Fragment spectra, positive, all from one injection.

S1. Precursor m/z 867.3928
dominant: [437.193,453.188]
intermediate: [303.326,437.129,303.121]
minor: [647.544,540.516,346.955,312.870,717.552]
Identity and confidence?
No annotation. It comes off at 5.1 min.

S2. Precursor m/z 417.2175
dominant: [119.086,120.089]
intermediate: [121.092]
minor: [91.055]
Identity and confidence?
Formula only (level 4): C26H28N2O3, [M+H]+. It comes off at 5.2 min.
Fragment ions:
- 119.086 C9H11+

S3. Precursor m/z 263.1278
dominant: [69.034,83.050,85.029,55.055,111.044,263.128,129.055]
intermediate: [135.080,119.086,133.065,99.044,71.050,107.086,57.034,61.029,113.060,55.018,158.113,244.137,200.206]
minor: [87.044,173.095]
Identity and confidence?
Ion formula C15H19O4+; adduct and structure open. Confidence 0.97. It comes off at 5.2 min.
Fragment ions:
- 263.128 precursor
- 135.080 C9H11O+
- 133.065 C9H9O+
- 129.055 C6H9O3+
- 119.086 C9H11+
- 113.060 C6H9O2+
- 111.044 C6H7O2+
- 107.086 C8H11+
- 99.044 C5H7O2+
- 87.044 C4H7O2+
- 85.029 C4H5O2+
- 83.050 C5H7O+
- 71.050 C4H7O+
- 69.034 C4H5O+
- 61.029 C2H5O2+
- 57.034 C3H5O+
- 55.055 C4H7+
- 55.018 C3H3O+

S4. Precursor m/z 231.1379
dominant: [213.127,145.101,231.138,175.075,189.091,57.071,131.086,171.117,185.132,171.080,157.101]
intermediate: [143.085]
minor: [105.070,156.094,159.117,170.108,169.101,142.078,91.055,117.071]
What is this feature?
Ion formula C15H19O2+; adduct and structure open. Confidence 1.00. It comes off at 5.2 min.
Fragment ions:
- 231.138 precursor
- 213.127 C15H17O+ (loss of H2O)
- 189.091 C12H13O2+ (loss of C3H6)
- 185.132 C14H17+ (loss of CH2O2)
- 175.075 C11H11O2+ (loss of C4H8)
- 171.117 C13H15+ (loss of C2H4O2)
- 171.080 C12H11O+ (loss of C3H8O)
- 157.101 C12H13+ (loss of C3H6O2)
- 145.101 C11H13+ (loss of C4H6O2)
- 143.085 C11H11+ (loss of C4H8O2)
- 131.086 C10H11+
- 105.070 C8H9+
- 57.071 C4H9+

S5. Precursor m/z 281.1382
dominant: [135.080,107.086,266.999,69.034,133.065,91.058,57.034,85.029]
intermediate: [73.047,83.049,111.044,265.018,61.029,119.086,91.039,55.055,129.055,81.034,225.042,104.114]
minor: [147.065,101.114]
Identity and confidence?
Ion formula C15H21O5+; adduct and structure open. Confidence 0.99. It comes off at 5.2 min.
Chance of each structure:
- Cc1ccc(C2OC(CO)C(O)C(C(O)CO)O2)cc1C as [M+H-H2O]+: 0.08
- Cc1ccc(C2OCC3OCC(O)C(O)C3O2)cc1C as [M+H]+ (in silico): 0.04
- none of these: 0.88
Fragment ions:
- 147.065 C6H11O4+
- 135.080 C9H11O+
- 133.065 C9H9O+
- 129.055 C6H9O3+
- 119.086 C9H11+
- 111.044 C6H7O2+
- 107.086 C8H11+
- 91.039 C3H7O3+
- 85.029 C4H5O2+
- 83.049 C5H7O+
- 81.034 C5H5O+
- 69.034 C4H5O+
- 61.029 C2H5O2+
- 57.034 C3H5O+
- 55.055 C4H7+

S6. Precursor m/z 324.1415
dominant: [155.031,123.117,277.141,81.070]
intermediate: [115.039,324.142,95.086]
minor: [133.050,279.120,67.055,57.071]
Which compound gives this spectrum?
Ion C14H23NNaO6+, likely [M+Na]+ of C14H23NO6; structure open. Likely class: Fatty Acyls. Confidence 0.97. It comes off at 5.2 min.
Fragment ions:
- 324.142 precursor
- 279.120 C13H20NaO5+ (loss of CH3NO)
- 155.031 C5H8NaO4+
- 133.050 C5H9O4+
- 123.117 C9H15+
- 115.039 C5H7O3+
- 95.086 C7H11+
- 81.070 C6H9+
- 67.055 C5H7+

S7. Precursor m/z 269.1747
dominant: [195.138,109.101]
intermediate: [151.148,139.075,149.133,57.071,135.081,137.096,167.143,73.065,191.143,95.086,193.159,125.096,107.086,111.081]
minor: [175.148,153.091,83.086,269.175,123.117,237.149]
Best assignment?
Ion C15H25O4+, likely [M+H]+ of C15H24O4; structure open. Confidence 0.91. It comes off at 5.2 min.
Fragment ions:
- 269.175 precursor
- 195.138 C12H19O2+ (loss of C3H6O2)
- 193.159 C13H21O+ (loss of C2H4O3)
- 191.143 C13H19O+ (loss of C2H6O3)
- 175.148 C13H19+ (loss of C2H6O4)
- 167.143 C11H19O+
- 153.091 C9H13O2+
- 151.148 C11H19+
- 149.133 C11H17+
- 139.075 C8H11O2+
- 137.096 C9H13O+
- 135.081 C9H11O+
- 125.096 C8H13O+
- 111.081 C7H11O+
- 109.101 C8H13+
- 107.086 C8H11+
- 95.086 C7H11+
- 73.065 C4H9O+
- 57.071 C4H9+

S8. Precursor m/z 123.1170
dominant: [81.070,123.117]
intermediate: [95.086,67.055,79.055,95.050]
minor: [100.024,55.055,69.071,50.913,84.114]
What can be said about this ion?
Ion formula C9H15+; adduct and structure open. Confidence 1.00. It comes off at 5.2 min.
Fragment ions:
- 123.117 precursor
- 95.086 C7H11+ (loss of C2H4)
- 81.070 C6H9+ (loss of C3H6)
- 79.055 C6H7+ (loss of C3H8)
- 69.071 C5H9+ (loss of C4H6)
- 67.055 C5H7+ (loss of C4H8)
- 55.055 C4H7+ (loss of C5H8)

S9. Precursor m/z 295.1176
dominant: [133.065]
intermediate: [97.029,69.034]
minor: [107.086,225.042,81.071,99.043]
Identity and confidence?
Ion formula C15H19O6+; adduct and structure open. Confidence 1.00. It comes off at 5.3 min.
Fragment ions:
- 133.065 C9H9O+
- 107.086 C8H11+
- 97.029 C5H5O2+
- 69.034 C4H5O+

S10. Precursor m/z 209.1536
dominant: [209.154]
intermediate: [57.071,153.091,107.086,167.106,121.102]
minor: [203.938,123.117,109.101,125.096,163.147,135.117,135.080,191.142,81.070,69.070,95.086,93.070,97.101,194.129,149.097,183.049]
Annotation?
Ion formula C13H21O2+; adduct and structure open. Confidence 0.99. It comes off at 5.3 min.
Fragment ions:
- 209.154 precursor
- 167.106 C10H15O2+ (loss of C3H6)
- 153.091 C9H13O2+ (loss of C4H8)
- 149.097 C10H13O+ (loss of C3H8O)
- 135.117 C10H15+ (loss of C3H6O2)
- 135.080 C9H11O+ (loss of C4H10O)
- 125.096 C8H13O+ (loss of C5H8O)
- 123.117 C9H15+ (loss of C4H6O2)
- 121.102 C9H13+ (loss of C4H8O2)
- 109.101 C8H13+
- 107.086 C8H11+
- 97.101 C7H13+
- 95.086 C7H11+
- 93.070 C7H9+
- 81.070 C6H9+
- 69.070 C5H9+
- 57.071 C4H9+

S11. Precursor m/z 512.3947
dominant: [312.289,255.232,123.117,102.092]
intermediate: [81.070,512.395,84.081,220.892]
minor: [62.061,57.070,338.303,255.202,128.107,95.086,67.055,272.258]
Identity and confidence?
Best ion formula, uncertain: C29H54NO6+. Confidence 0.77. It comes off at 5.3 min.
Fragment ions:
- 512.395 precursor
- 312.289 C19H38NO2+
- 255.232 C16H31O2+
- 123.117 C9H15+
- 102.092 C5H12NO+
- 84.081 C5H10N+
- 81.070 C6H9+
- 62.061 C2H8NO+
- 57.070 C4H9+

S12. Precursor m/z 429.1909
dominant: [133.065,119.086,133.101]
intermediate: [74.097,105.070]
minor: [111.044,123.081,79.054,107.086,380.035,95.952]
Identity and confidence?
Best ion formula, uncertain: C24H29O7+. Confidence 0.88. It comes off at 5.5 min.
Fragment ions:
- 133.101 C10H13+
- 133.065 C9H9O+
- 119.086 C9H11+
- 105.070 C8H9+

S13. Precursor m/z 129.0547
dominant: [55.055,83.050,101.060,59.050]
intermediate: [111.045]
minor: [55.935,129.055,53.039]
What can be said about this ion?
Ion formula C6H9O3+; adduct and structure open. Likely class: Lactones. Possibly formed in the source. Confidence 1.00. It comes off at 5.5 min.
Fragment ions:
- 129.055 precursor
- 111.045 C6H7O2+ (loss of H2O)
- 101.060 C5H9O2+ (loss of CO)
- 83.050 C5H7O+ (loss of CH2O2)
- 59.050 C3H7O+ (loss of C3H2O2)
- 55.055 C4H7+ (loss of C2H2O3)

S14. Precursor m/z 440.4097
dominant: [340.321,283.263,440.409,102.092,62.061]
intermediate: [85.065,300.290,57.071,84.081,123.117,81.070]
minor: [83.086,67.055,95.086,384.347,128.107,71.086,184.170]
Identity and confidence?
Ion C27H54NO3+, likely [M+H]+ of C27H53NO3; structure open. Likely class: Fatty Acyls. Confidence 0.98. It comes off at 5.5 min.
Chance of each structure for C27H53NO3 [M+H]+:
- CCCCCCCCCCCCCCCC(=O)OCCN1C(C)(C)CC(O)CC1(C)C (in silico): 0.20
- none of these: 0.80
Fragment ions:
- 440.409 precursor
- 340.321 C21H42NO2+
- 300.290 C18H38NO2+
- 283.263 C18H35O2+
- 123.117 C9H15+
- 102.092 C5H12NO+
- 85.065 C5H9O+
- 84.081 C5H10N+
- 81.070 C6H9+
- 62.061 C2H8NO+
- 57.071 C4H9+

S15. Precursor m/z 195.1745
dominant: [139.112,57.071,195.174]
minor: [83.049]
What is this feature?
Ion C13H23O+, likely [M+H]+ of C13H22O; structure open. Confidence 0.91. It comes off at 5.5 min.
Fragment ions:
- 195.174 precursor
- 139.112 C9H15O+ (loss of C4H8)
- 57.071 C4H9+

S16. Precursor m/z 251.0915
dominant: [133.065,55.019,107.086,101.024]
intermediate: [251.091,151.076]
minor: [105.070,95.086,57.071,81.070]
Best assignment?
Ion formula C13H15O5+; adduct and structure open. Confidence 0.97. It comes off at 5.5 min.
Fragment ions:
- 251.091 precursor
- 151.076 C9H11O2+
- 133.065 C9H9O+
- 107.086 C8H11+
- 105.070 C8H9+
- 101.024 C4H5O3+
- 55.019 C3H3O+

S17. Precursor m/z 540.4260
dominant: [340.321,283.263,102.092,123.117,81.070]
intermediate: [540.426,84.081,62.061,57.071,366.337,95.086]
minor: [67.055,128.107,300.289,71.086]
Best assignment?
Ion formula C31H58NO6+; adduct and structure open. Likely class: Fatty Acyls. Confidence 0.99. It comes off at 5.5 min.
Fragment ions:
- 540.426 precursor
- 366.337 C23H44NO2+
- 340.321 C21H42NO2+
- 283.263 C18H35O2+
- 123.117 C9H15+
- 102.092 C5H12NO+
- 95.086 C7H11+
- 84.081 C5H10N+
- 81.070 C6H9+
- 62.061 C2H8NO+
- 57.071 C4H9+

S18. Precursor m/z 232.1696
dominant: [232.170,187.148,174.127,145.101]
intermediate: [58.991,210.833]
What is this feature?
Ion formula C15H22NO+; adduct and structure open. Confidence 0.96. It comes off at 5.6 min.
Fragment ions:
- 232.170 precursor
- 187.148 C14H19+ (loss of CH3NO)
- 174.127 C12H16N+ (loss of C3H6O)
- 145.101 C11H13+ (loss of C4H9NO)

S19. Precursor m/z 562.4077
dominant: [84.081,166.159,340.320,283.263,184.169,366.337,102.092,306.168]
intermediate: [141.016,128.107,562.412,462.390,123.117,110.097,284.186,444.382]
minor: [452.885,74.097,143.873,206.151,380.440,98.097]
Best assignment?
Ion C31H57NNaO6+, likely [M+Na]+ of C31H57NO6; structure open. Likely class: Fatty Acyls. Confidence 0.96. It comes off at 5.6 min.
Chance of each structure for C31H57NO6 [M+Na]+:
- CCCCCCCCCCCCCCCC(=O)OCCN1C(C)(C)CC(OC(=O)CCC(=O)O)CC1(C)C (in silico): 0.19
- none of these: 0.81
Fragment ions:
- 562.412 precursor
- 444.382 C27H51NNaO2+
- 366.337 C23H44NO2+
- 306.168 C15H25NNaO4+
- 284.186 C15H26NO4+
- 283.263 C18H35O2+
- 184.169 C11H22NO+
- 166.159 C11H20N+
- 141.016 C4H6NaO4+
- 128.107 C7H14NO+
- 123.117 C9H15+
- 110.097 C7H12N+
- 102.092 C5H12NO+
- 84.081 C5H10N+

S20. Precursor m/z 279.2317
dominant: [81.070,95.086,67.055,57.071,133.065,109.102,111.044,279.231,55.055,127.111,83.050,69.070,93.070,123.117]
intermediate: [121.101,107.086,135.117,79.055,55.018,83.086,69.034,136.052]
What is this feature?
Ion formula C18H31O2+; adduct and structure open. Confidence 1.00. It comes off at 5.6 min.
Fragment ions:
- 279.231 precursor
- 135.117 C10H15+
- 133.065 C9H9O+
- 127.111 C8H15O+
- 123.117 C9H15+
- 121.101 C9H13+
- 111.044 C6H7O2+
- 109.102 C8H13+
- 107.086 C8H11+
- 95.086 C7H11+
- 93.070 C7H9+
- 83.086 C6H11+
- 83.050 C5H7O+
- 81.070 C6H9+
- 79.055 C6H7+
- 69.070 C5H9+
- 69.034 C4H5O+
- 67.055 C5H7+
- 57.071 C4H9+
- 55.055 C4H7+
- 55.018 C3H3O+

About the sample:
Organisms in the study include: Botrytis cinerea, Bacillus subtilis
Instrument: Q Exactive HF
Method: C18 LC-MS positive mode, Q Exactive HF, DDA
Dataset: Botrytis-Bacillus - Interaction
Tags: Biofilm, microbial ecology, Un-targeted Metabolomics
